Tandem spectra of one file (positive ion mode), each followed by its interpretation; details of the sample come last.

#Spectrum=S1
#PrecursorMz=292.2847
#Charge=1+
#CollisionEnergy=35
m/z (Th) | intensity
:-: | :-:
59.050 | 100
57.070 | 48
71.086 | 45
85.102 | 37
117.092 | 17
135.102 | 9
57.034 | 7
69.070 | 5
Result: Likely formula C16H34O3 ([M+NH4]+, ion C16H38NO3+). Observed at 2.7 min.
Assigned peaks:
  135.102 C6H15O3+
  117.092 C6H13O2+
  85.102 C6H13+
  71.086 C5H11+
  69.070 C5H9+
  59.050 C3H7O+
  57.070 C4H9+
  57.034 C3H5O+

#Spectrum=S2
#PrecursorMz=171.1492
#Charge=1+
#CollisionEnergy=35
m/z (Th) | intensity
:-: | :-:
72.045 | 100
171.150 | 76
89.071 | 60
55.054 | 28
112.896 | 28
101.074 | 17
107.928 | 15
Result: Likely formula C9H18N2O ([M+H]+, ion C9H19N2O+). Observed at 2.7 min.
Assigned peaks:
  171.150 C9H19N2O+ precursor
  89.071 C3H9N2O+ loss of C6H10
  72.045 C3H6NO+ loss of C6H13N
  55.054 C4H7+
Possible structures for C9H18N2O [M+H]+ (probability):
  3-Cyclohexyl-1,1-dimethylurea, CN(C)C(=O)NC1CCCCC1 (0.19)
  other (0.81)

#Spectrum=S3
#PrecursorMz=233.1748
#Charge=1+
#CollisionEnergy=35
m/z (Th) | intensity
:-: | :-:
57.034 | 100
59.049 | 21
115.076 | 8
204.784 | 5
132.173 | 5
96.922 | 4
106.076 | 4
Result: The ion is C12H25O4+. Observed at 2.6 min.
Assigned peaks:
  115.076 C6H11O2+
  59.049 C3H7O+
  57.034 C3H5O+
Possible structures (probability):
  C=CCOCC(C)OCC(C)OCC(C)O as [M+H]+ (0.05)
  Tetrapropylene glycol, CC(O)COC(C)COC(C)COC(C)CO as [M+H-H2O]+ (0.05)
  other (0.90)

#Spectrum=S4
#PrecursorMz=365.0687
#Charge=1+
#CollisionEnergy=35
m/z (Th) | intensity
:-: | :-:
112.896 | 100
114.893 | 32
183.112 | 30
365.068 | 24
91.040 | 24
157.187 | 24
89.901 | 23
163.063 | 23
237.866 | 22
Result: No confident match or formula. Observed at 2.5 min.

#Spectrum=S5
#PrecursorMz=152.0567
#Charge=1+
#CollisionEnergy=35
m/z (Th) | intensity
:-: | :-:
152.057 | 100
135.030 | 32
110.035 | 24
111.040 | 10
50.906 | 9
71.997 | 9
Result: The ion is C5H6N5O+. Observed at 2.6 min.
Assigned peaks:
  152.057 C5H6N5O+ precursor
  135.030 C5H3N4O+ loss of NH3
  110.035 C4H4N3O+ loss of CH2N2

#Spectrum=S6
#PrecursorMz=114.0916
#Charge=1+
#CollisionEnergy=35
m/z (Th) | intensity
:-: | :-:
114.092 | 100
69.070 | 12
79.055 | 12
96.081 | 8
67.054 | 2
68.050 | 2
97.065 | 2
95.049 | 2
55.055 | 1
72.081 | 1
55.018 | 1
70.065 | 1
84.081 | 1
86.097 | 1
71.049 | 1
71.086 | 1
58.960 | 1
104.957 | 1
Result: The ion is C6H12NO+. Observed at 2.6 min.
Assigned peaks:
  114.092 C6H12NO+ precursor
  97.065 C6H9O+ loss of NH3
  96.081 C6H10N+ loss of H2O
  86.097 C5H12N+ loss of CO
  84.081 C5H10N+ loss of CH2O
  79.055 C6H7+ loss of H2O + NH3
  72.081 C4H10N+ loss of C2H2O
  71.086 C5H11+ loss of HNCO
  71.049 C4H7O+ loss of C2H5N
  70.065 C4H8N+ loss of C2H4O
  69.070 C5H9+ loss of CH3NO
  68.050 C4H6N+ loss of C2H6O
  67.054 C5H7+ loss of CH5NO
  55.055 C4H7+ loss of C2H5NO
  55.018 C3H3O+ loss of C3H9N

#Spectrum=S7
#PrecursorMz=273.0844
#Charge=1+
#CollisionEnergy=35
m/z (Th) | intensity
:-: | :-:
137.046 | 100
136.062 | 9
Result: The ion is C10H9N8O2+. Class: Imidazopyrimidines. Observed at 2.6 min.
Assigned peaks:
  137.046 C5H5N4O+
  136.062 C5H6N5+

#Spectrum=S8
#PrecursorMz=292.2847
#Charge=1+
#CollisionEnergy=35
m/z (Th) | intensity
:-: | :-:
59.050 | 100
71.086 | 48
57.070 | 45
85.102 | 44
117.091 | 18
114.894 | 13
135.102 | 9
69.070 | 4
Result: Likely formula C16H34O3 ([M+NH4]+, ion C16H38NO3+). Observed at 2.6 min.
Assigned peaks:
  135.102 C6H15O3+
  117.091 C6H13O2+
  85.102 C6H13+
  71.086 C5H11+
  69.070 C5H9+
  59.050 C3H7O+
  57.070 C4H9+

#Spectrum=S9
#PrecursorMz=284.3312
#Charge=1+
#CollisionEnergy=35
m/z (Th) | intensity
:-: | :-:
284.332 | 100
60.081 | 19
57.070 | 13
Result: Likely formula C19H42N ([M]+, ion C19H42N+). Class: Organonitrogen compounds. Observed at 2.5 min.
Assigned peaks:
  284.332 C19H42N+ precursor
  60.081 C3H10N+
  57.070 C4H9+

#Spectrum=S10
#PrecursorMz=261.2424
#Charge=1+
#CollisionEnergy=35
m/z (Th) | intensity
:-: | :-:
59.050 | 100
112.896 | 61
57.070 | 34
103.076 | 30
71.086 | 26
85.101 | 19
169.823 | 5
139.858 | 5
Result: Likely formula C15H32O3 ([M+H]+, ion C15H33O3+). Class: Organooxygen compounds. Observed at 2.6 min.
Assigned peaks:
  103.076 C5H11O2+
  85.101 C6H13+
  71.086 C5H11+
  59.050 C3H7O+
  57.070 C4H9+
Possible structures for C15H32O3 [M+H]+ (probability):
  1-[2-(2-methoxyethoxy)ethoxy]decane, CCCCCCCCCCOCCOCCOC (0.45)
  other (0.55)

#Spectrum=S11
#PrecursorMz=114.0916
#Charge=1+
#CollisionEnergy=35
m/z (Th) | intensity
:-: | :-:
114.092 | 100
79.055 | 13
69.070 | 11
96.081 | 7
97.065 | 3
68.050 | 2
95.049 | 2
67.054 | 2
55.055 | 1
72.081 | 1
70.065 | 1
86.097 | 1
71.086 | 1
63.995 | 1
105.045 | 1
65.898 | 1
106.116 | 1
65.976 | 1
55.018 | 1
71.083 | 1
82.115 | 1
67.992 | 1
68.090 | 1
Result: The ion is C6H12NO+. Observed at 2.6 min.
Assigned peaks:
  114.092 C6H12NO+ precursor
  97.065 C6H9O+ loss of NH3
  96.081 C6H10N+ loss of H2O
  86.097 C5H12N+ loss of CO
  79.055 C6H7+ loss of H2O + NH3
  72.081 C4H10N+ loss of C2H2O
  71.086 C5H11+ loss of HNCO
  70.065 C4H8N+ loss of C2H4O
  69.070 C5H9+ loss of CH3NO
  68.050 C4H6N+ loss of C2H6O
  67.054 C5H7+ loss of CH5NO
  55.055 C4H7+ loss of C2H5NO
  55.018 C3H3O+ loss of C3H9N

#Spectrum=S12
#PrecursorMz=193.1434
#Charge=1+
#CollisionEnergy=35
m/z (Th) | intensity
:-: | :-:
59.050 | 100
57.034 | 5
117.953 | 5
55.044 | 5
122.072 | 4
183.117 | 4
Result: The ion is C9H21O4+. Observed at 2.5 min.
Assigned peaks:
  59.050 C3H7O+
  57.034 C3H5O+
Possible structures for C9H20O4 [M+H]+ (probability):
  2-[2-(2-hydroxypropoxy)propoxy]propan-1-ol, CC(O)COC(C)COC(C)CO (0.26)
  3-[3-(3-hydroxypropoxy)propoxy]propan-1-ol, OCCCOCCCOCCCO (0.11)
  CC(CO)OCCCOCCCO (in silico) (0.03)
  other (0.60)

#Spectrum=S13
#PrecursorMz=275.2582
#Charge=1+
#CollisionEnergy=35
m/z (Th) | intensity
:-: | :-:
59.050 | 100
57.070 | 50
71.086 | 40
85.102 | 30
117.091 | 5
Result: Likely formula C16H34O3 ([M+H]+, ion C16H35O3+). Observed at 2.6 min.
Assigned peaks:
  117.091 C6H13O2+
  85.102 C6H13+
  71.086 C5H11+
  59.050 C3H7O+
  57.070 C4H9+
Possible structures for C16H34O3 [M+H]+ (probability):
  1-(1-decoxypropan-2-yloxy)propan-2-ol, CCCCCCCCCCOCC(C)OCC(C)O (0.11)
  CC(C)CCCC(C)CCOCC(C)OCC(C)O (in silico) (0.08)
  other (0.81)

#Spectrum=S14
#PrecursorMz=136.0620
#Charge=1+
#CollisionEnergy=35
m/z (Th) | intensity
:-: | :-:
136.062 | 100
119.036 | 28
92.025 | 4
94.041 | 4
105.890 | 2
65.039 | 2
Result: The ion is C5H6N5+. Observed at 2.6 min.
Assigned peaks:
  136.062 C5H6N5+ precursor
  119.036 C5H3N4+ loss of NH3
  94.041 C4H4N3+ loss of CH2N2
  92.025 C4H2N3+ loss of CH4N2

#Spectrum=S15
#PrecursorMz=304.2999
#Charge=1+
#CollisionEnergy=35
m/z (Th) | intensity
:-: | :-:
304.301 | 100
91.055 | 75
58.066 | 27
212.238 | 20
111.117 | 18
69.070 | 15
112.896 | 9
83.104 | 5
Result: The ion is C21H38N+. Class: Benzene and substituted derivatives. Observed at 2.5 min.
Assigned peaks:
  304.301 C21H38N+ precursor
  212.238 C14H30N+ loss of C7H8
  111.117 C8H15+
  91.055 C7H7+
  69.070 C5H9+
  58.066 C3H8N+

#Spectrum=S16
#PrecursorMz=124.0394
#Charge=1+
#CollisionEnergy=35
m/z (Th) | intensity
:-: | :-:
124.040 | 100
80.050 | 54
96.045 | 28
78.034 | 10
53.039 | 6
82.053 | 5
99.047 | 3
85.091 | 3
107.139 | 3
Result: The ion is C6H6NO2+. Class: Pyridines and derivatives. Observed at 2.7 min.
Assigned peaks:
  124.040 C6H6NO2+ precursor
  96.045 C5H6NO+ loss of CO
  80.050 C5H6N+ loss of CO2
  78.034 C5H4N+ loss of CH2O2
  53.039 C4H5+ loss of C2HNO2

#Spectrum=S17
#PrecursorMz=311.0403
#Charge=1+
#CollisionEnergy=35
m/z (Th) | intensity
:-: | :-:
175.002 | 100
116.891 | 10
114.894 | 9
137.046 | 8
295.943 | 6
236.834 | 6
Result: The ion is C10H8KN8O2+. This ion alone may not settle the call. Observed at 2.6 min.
Assigned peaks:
  175.002 C5H4KN4O+
  137.046 C5H5N4O+

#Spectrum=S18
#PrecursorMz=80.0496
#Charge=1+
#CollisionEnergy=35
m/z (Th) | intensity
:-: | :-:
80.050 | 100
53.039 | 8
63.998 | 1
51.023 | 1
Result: The ion is C5H6N+. May be an in-source fragment. Observed at 2.6 min.
Assigned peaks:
  80.050 C5H6N+ precursor
  53.039 C4H5+ loss of HCN
  51.023 C4H3+ loss of CH3N

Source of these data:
Organism or sample type: Vibrio cholerae
Instrument: Thermo Fusion Orbitrap
Method: hilic pos
Strain: N16961 background
Material: bacterial cells
Genotype: wild type
This injection: sample source: Bacterial origin
Study: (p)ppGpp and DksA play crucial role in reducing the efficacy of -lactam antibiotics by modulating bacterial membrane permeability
